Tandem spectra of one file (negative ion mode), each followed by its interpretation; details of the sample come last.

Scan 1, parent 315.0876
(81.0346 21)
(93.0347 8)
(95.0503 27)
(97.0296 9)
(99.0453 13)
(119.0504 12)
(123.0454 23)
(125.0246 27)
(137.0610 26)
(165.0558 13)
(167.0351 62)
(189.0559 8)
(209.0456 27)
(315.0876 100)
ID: C17H15O6-; most likely C17H16O6 as [M-H]-. No structure assigned. Confidence 1.00. Collision energy 27.5.

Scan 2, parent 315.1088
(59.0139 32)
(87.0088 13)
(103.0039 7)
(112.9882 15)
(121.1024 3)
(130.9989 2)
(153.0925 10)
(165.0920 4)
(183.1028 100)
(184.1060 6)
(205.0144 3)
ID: C14H19O8-; most likely C14H20O8 as [M-H]-. No structure assigned. Confidence 1.00. Collision energy 27.5.

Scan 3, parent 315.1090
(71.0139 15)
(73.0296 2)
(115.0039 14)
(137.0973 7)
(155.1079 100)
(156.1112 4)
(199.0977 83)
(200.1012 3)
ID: C14H19O8-; most likely C14H20O8 as [M-H]-. No structure assigned. Confidence 0.99. Collision energy 27.5.

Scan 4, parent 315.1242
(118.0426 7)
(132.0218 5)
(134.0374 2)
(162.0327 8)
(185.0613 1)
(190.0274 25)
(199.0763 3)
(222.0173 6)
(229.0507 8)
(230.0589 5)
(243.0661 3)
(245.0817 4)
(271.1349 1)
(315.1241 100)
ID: C18H19O5-; most likely C18H20O5 as [M-H]-. No structure assigned. Confidence 0.99. Collision energy 27.5.

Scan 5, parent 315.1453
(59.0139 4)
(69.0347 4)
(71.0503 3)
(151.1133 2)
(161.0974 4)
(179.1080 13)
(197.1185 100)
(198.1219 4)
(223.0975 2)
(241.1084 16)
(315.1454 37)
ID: The ion is C15H23O7-. Confidence 1.00. Collision energy 27.5.

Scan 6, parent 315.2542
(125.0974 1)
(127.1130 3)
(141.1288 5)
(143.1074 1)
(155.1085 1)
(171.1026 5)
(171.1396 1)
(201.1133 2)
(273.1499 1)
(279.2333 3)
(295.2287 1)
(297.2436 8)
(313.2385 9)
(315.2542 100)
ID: Neutral formula C18H36O4 ([M-H]-); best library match 9,10-Dihydroxystearic acid, SMILES CCCCCCCCC(O)C(O)CCCCCCCC(=O)O. In shorthand, FA 18:0;O2. Chain isomers are possible. Collision energy 27.5.

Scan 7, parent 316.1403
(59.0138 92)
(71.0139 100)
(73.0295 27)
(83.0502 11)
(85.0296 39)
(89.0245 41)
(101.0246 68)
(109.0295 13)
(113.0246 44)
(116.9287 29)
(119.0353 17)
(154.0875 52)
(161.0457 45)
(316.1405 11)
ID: The ion is C14H22NO7-. Confidence 1.00. Collision energy 27.5.

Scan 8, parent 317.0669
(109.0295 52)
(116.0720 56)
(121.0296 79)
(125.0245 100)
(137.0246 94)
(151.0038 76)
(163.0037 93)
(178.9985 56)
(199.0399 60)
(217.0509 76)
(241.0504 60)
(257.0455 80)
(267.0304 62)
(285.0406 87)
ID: The ion is C16H13O7-. Confidence 1.00. Collision energy 27.5.

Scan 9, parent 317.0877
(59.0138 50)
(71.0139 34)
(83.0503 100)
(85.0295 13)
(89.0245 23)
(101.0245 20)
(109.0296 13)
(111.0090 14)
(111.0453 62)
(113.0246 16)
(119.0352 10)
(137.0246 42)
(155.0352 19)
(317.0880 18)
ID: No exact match. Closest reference: a known compound, CC(CCC1C(C(=O)O)=CC(=O)CC1(C)C)OC1OC(CO)C(O)C(O)C1O ([M-H]- 401.1817), shifted by -84.0939 (-C6H12). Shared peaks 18, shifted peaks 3. Formula C13H18O9, [M-H]-. The formula is firmer than the structure. Collision energy 27.5.

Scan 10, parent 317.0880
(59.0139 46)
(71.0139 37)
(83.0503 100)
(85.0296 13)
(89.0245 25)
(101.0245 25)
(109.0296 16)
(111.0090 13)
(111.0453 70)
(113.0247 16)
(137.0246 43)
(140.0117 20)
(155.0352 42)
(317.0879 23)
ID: C13H17O9-; most likely C13H18O9 as [M-H]-. No structure assigned. Confidence 1.00. Collision energy 27.5.

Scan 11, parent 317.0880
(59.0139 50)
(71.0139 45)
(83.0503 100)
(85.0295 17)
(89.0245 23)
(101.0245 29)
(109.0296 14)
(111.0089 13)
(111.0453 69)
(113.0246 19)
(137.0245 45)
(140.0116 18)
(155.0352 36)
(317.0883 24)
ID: C13H17O9-; most likely C13H18O9 as [M-H]-. No structure assigned. Confidence 0.99. Collision energy 27.5.

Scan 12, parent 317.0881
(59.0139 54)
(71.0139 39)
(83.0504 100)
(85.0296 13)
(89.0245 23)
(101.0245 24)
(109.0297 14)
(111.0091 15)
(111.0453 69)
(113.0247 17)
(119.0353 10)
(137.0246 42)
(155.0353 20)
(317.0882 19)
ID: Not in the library, but it fragments like a known compound (CC(CCC1C(C(=O)O)=CC(=O)CC1(C)C)OC1OC(CO)C(O)C(O)C1O) offset by -84.0939 = -C6H12. 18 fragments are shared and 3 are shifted. Ion C13H17O9-, neutral C13H18O9. The link is tentative. Collision energy 27.5.

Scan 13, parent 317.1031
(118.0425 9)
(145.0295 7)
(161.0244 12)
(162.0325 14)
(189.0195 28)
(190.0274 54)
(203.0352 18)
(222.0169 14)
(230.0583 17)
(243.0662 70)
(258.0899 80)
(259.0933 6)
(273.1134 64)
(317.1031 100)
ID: The ion is C17H17O6-. Confidence 1.00. Collision energy 27.5.

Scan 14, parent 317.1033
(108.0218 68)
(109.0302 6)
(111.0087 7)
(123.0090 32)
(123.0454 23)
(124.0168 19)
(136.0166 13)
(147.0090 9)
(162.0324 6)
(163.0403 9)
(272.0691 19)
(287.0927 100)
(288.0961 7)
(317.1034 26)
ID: C17H17O6-; most likely C17H18O6 as [M-H]-. No structure assigned. Confidence 1.00. Collision energy 27.5.
Possible structures for C17H18O6 [M-H]- (probability): 0.46 Erone, COc1cc(C(=O)C(CO)Oc2ccccc2OC)ccc1O; 0.11 COc1cc(C(=O)C(CO)c2ccc(O)c(OC)c2)ccc1O; 0.43 other

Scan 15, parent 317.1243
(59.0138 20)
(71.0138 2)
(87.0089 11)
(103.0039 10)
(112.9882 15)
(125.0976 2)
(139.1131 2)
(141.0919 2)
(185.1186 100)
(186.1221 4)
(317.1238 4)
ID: The ion is C14H21O8-. Confidence 1.00. Collision energy 27.5.

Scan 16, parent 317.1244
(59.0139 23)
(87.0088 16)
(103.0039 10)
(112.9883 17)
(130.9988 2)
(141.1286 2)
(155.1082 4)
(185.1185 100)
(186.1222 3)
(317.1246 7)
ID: The ion is C14H21O8-. Confidence 1.00. Collision energy 27.5.

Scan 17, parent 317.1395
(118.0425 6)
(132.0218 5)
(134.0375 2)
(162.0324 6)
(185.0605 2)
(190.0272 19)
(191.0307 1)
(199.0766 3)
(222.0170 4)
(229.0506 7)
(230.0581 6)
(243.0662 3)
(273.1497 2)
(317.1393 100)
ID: C18H21O5-; most likely C18H22O5 as [M-H]-. No structure assigned. Confidence 0.99. Collision energy 27.5.

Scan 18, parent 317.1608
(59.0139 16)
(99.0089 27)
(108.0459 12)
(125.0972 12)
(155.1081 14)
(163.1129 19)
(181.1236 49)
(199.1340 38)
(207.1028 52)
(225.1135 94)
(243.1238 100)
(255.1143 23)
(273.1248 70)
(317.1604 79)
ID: The ion is C15H25O7-. Confidence 1.00. Collision energy 27.5.

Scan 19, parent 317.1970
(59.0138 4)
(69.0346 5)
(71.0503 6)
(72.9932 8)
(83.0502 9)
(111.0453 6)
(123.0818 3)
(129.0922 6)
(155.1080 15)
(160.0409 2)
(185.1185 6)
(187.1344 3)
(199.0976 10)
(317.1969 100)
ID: C16H29O6-; most likely C16H30O6 as [M-H]-. No structure assigned. Confidence 0.99. Collision energy 27.5.

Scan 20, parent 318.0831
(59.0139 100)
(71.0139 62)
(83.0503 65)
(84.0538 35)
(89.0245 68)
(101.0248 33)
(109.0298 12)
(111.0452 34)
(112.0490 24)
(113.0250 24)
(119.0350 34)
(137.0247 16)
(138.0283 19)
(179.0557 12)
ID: Best ion formula, uncertain: C12H16NO9-. Confidence 0.60. Collision energy 27.5.

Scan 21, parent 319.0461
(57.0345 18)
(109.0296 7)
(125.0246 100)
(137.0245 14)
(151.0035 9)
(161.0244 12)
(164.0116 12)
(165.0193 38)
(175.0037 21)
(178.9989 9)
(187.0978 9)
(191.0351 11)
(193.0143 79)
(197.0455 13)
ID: The ion is C15H11O8-. Confidence 1.00. Collision energy 27.5.

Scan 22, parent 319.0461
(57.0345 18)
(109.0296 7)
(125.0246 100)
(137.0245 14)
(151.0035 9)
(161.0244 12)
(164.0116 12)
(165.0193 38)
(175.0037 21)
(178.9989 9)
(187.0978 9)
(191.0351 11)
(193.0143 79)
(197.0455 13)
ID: The ion is C15H11O8-. Confidence 1.00. Collision energy 27.5.

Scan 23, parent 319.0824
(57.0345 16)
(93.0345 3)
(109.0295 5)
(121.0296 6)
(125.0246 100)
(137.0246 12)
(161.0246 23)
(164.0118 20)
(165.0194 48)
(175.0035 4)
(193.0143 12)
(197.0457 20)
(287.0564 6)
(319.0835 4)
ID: C16H15O7-; most likely C16H16O7 as [M-H]-. No structure assigned. Confidence 0.99. Collision energy 27.5.
Possible structures for C16H16O7 [M-H]- (probability): 0.19 COC1(O)Cc2c(O)cc(O)cc2OC1c1ccc(O)c(O)c1; 0.17 COC1(c2ccc(O)c(O)c2)Oc2cc(O)cc(O)c2CC1O; 0.04 COC1(O)c2ccc(O)cc2OC(c2ccc(O)c(O)c2)C1O; 0.60 other

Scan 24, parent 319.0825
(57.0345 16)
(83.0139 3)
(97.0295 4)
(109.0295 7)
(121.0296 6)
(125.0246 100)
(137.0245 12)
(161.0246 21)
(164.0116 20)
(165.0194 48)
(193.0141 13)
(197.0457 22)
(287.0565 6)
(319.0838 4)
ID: C16H15O7-; most likely C16H16O7 as [M-H]-. No structure assigned. Confidence 0.99. Collision energy 27.5.
Possible structures for C16H16O7 [M-H]- (probability): 0.19 COC1(O)Cc2c(O)cc(O)cc2OC1c1ccc(O)c(O)c1; 0.17 COC1(c2ccc(O)c(O)c2)Oc2cc(O)cc(O)c2CC1O; 0.04 COC1(O)c2ccc(O)cc2OC(c2ccc(O)c(O)c2)C1O; 0.60 other

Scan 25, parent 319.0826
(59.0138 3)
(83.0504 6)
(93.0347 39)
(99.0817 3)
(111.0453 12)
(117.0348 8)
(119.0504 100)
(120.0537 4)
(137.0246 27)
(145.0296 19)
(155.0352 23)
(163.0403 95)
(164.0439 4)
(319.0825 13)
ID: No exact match. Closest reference: Dattelic acid, O=C(C=Cc1ccc(O)c(O)c1)OC1CC(C(=O)O)=CC(O)C1O ([M-H]- 335.0772), shifted by -15.9949 (-O). 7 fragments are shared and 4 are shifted. So [M-H]- of C16H16O7. Most simply one oxygen fewer (a deoxy form), position undetermined. The link is tentative. Collision energy 27.5.

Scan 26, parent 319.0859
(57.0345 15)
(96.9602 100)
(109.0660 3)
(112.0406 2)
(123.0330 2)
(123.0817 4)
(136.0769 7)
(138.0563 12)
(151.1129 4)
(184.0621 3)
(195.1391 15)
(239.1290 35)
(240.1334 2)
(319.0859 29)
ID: C13H19O7S-; most likely C13H20O7S as [M-H]-. No structure assigned. Confidence 0.97. Collision energy 27.5.

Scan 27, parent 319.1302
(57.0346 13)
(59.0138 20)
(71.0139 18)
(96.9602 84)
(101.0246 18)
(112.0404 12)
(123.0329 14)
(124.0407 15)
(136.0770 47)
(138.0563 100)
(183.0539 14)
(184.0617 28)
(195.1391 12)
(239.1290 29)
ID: C16H19N2O5-; most likely C16H20N2O5 as [M-H]-. No structure assigned. Confidence 0.92. Collision energy 27.5.

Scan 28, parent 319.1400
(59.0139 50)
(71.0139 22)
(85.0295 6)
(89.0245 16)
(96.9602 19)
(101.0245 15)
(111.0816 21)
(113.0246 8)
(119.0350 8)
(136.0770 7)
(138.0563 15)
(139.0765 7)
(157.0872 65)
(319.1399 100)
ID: C14H23O8-; most likely C14H24O8 as [M-H]-. No structure assigned. Confidence 0.97. Collision energy 27.5.
Possible structures for C14H24O8 [M-H]- (probability): 0.09 O=C(O)C(OC1OC(CO)C(O)C(O)C1O)C1CCCCC1 (in silico); 0.03 C=CCCCCC(OC1OC(CO)C(O)C(O)C1O)C(=O)O (in silico); 0.88 other

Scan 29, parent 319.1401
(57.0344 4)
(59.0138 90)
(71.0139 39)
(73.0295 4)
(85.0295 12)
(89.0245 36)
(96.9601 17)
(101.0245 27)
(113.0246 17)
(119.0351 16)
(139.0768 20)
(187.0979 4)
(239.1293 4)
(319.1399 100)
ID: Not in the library, but it fragments like Hydroxytyrosol 1-O-glucoside (OCC1OC(OCCc2ccc(O)c(O)c2)C(O)C(O)C1O) offset by +4.0313 = +H4. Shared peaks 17, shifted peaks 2. Ion C14H23O8-, neutral C14H24O8. Most simply four more hydrogens, position undetermined. The scaffold is a hypothesis. Collision energy 27.5.

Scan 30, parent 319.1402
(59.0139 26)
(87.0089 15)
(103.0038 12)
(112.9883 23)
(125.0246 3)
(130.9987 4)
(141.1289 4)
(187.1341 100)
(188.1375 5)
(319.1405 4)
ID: The ion is C14H23O8-. Confidence 1.00. Collision energy 27.5.

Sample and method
Species named by the depositors: Clematis chinensis
Mass spectrometer: Q Exactive
Study: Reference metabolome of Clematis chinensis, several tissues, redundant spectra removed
